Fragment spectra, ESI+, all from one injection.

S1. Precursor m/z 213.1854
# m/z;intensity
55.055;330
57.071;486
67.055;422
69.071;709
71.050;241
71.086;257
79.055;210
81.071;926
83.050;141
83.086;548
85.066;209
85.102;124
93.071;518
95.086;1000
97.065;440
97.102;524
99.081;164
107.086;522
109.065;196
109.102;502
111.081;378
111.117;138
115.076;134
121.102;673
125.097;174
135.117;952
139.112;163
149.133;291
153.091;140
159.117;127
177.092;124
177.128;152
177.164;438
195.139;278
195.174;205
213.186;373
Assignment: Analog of FA 14:1; mass difference -14.0157, -CH2. (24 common, 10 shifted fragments) Ion C13H25O2+, neutral C13H24O2. Reads as one CH2 fewer (demethylated form or lower homolog). The scaffold is a hypothesis. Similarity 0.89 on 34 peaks. Observed at 949 s.

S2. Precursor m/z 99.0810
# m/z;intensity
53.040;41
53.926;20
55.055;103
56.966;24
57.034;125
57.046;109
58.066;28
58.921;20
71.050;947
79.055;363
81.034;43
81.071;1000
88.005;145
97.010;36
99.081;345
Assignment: Composition C6H11O+; not identified further. Likely class: Organooxygen compounds. (p = 1.00). Observed at 949 s.

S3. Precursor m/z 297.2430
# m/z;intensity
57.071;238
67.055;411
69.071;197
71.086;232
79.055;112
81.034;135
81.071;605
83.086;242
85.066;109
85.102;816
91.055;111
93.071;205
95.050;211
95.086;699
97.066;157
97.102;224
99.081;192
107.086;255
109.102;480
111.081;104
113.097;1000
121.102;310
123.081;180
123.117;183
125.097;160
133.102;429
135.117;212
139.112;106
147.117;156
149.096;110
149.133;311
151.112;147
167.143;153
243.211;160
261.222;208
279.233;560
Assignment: Composition C18H33O3+; not identified further. (p = 1.00). Observed at 950 s.

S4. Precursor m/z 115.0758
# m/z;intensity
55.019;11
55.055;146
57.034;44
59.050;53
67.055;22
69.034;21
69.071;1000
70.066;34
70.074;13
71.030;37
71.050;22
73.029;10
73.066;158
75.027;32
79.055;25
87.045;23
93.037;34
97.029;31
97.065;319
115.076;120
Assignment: Ion C6H11O2+, likely [M+H]+ of C6H10O2; structure open. Likely class: Lactones. (p = 0.99). Observed at 948 s.

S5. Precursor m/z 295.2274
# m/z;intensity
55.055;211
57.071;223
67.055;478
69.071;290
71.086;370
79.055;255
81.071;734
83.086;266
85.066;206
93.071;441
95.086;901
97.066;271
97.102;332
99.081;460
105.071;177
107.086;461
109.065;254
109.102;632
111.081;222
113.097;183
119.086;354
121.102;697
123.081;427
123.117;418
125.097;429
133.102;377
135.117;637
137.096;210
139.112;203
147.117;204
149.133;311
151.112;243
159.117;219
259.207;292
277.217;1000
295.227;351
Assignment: Composition C18H31O3+; not identified further. (p = 1.00). Observed at 951 s.

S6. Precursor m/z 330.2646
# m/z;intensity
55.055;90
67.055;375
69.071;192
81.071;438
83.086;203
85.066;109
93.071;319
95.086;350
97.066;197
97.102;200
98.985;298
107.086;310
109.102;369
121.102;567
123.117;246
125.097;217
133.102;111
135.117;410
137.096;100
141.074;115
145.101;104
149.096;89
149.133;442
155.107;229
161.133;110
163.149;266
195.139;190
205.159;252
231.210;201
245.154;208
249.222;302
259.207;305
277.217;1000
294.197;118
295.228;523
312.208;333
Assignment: Ion C18H36NO4+, likely [M+NH4]+ of C18H32O4; structure open. (p = 1.00). Observed at 950 s.

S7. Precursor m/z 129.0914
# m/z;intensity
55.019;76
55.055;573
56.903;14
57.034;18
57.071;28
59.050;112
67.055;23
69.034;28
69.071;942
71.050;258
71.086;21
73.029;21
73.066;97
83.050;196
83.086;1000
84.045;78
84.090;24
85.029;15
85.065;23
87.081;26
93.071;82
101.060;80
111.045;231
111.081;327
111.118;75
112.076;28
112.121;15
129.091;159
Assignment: Ion C7H13O2+, likely [M+H]+ of C7H12O2; structure open. (p = 0.91). Observed at 947 s.

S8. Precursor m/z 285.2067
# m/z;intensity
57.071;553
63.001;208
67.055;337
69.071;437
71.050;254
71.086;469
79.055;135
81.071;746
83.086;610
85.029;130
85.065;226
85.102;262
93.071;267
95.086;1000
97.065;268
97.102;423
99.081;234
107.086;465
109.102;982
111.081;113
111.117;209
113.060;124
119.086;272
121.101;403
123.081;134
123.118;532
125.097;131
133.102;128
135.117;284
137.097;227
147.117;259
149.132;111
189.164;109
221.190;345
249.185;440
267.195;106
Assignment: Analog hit: FA 14:1 | [M+H]+ | delta +58.0055 | +C2H2O2. (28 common, 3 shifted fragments) Ion C16H29O4+, neutral C16H28O4. The link is tentative. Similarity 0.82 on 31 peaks. Observed at 946 s.

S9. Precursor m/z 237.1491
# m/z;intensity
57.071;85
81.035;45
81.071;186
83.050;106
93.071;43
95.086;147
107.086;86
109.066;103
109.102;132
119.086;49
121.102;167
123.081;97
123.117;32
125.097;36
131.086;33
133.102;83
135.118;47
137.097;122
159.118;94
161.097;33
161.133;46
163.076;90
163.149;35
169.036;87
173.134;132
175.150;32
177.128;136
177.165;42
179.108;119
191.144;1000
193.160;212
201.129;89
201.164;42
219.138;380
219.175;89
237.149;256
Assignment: Ion C14H21O3+, likely [M+H]+ of C14H20O3; structure open. (p = 0.96). Observed at 947 s.

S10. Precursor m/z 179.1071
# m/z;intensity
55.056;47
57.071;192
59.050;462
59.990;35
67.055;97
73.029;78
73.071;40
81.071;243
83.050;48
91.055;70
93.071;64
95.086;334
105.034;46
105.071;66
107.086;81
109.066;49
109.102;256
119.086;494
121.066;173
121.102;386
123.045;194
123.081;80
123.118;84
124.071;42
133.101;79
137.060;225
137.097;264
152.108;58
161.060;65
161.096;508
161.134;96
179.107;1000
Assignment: Composition C11H15O2+; not identified further. (p = 1.00). Observed at 950 s.

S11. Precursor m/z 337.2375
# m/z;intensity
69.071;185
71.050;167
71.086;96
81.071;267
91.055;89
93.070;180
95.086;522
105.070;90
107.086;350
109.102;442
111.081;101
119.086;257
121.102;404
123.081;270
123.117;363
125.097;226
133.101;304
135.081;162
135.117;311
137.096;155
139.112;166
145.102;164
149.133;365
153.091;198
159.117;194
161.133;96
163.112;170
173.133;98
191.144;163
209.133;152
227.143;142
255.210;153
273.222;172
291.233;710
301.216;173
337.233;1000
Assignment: C20H32O4, [M+H]+: Dihydroagathic acid or an isomer (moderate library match). C1CC(C)(C(=O)O)C2CCC(=C)C(CCC(C)CC(=O)O)C2(C)C1. Class: Lipids and lipid-like molecules / Prenol lipids. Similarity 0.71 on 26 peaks. Observed at 945 s.

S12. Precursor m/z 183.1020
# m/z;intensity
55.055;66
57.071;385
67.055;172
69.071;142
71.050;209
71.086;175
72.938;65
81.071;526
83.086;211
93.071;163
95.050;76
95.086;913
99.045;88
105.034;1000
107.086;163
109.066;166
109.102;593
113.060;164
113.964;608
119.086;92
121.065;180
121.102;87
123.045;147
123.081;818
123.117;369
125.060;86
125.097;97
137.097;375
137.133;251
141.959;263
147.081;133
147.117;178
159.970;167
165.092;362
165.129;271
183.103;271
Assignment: Ion C10H15O3+, likely [M+H]+ of C10H14O3; structure open. (p = 0.97). Observed at 950 s.

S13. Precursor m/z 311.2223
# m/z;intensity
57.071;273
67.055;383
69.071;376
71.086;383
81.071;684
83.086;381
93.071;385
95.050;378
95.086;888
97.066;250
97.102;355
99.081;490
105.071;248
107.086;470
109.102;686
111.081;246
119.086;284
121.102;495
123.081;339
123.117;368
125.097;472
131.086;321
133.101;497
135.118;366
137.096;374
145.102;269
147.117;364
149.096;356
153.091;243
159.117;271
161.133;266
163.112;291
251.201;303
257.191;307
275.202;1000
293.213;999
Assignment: Composition C18H31O4+; not identified further. Likely class: Fatty Acyls. (p = 1.00). Observed at 947 s.

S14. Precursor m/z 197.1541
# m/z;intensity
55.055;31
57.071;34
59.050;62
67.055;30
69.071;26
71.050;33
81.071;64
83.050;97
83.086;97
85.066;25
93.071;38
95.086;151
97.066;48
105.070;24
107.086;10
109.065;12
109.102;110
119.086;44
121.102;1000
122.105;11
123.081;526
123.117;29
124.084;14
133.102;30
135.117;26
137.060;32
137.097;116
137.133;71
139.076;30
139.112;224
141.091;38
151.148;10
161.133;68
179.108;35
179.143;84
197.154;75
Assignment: Ion C12H21O2+, likely [M+H]+ of C12H20O2; structure open. (p = 0.77). Observed at 951 s.

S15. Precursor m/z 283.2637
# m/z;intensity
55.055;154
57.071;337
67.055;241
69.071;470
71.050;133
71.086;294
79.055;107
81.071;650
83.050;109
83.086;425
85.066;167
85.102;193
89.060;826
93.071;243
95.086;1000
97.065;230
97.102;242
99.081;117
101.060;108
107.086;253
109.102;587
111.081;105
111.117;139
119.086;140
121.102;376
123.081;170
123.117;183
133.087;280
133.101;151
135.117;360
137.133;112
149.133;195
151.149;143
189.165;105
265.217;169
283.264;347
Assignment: Ion C18H35O2+, likely [M+H]+ of C18H34O2; structure open. (p = 0.81). Observed at 949 s.

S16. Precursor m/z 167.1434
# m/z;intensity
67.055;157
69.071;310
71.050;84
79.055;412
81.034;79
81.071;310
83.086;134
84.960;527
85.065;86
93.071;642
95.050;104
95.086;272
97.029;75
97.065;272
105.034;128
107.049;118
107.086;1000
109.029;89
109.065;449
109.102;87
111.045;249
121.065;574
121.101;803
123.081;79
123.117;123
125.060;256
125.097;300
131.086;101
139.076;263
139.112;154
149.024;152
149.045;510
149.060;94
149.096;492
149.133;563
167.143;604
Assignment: Composition C11H19O+; not identified further. (p = 1.00). Observed at 949 s.

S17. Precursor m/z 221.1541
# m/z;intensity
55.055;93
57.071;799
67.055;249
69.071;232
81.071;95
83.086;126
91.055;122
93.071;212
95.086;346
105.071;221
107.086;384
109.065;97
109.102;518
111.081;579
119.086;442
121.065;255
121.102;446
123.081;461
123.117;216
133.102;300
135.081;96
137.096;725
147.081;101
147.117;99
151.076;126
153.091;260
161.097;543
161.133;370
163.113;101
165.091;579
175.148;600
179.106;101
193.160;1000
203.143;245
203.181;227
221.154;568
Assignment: Composition C14H21O2+; not identified further. (p = 1.00). Observed at 951 s.

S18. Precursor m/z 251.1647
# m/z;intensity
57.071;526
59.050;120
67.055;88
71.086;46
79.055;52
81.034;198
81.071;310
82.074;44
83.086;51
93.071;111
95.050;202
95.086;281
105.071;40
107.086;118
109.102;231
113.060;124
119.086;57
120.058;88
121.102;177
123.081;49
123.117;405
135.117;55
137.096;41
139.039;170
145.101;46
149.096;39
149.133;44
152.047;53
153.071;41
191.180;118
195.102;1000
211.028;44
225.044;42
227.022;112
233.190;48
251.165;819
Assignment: Ion C15H23O3+, likely [M+H]+ of C15H22O3; structure open. (p = 0.97). Observed at 947 s.
Candidates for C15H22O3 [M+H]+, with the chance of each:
  15% 3,5-Di-Tert-Butyl-4-Hydroxybenzoic Acid, CC(C)(C)c1cc(C(=O)O)cc(C(C)(C)C)c1O
  85% not listed

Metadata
Organism: Mus musculus
MS platform: Q-Exactive
Preparation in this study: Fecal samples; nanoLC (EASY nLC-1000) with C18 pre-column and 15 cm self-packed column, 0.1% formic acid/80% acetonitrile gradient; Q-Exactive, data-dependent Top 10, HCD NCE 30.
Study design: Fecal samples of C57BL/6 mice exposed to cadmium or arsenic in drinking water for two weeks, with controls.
Strain: C57BL/6
Material: feces
Method: nanoLC Q-Exactive positive DDA
Time: 2 weeks exposure
Medium: drinking water
Study: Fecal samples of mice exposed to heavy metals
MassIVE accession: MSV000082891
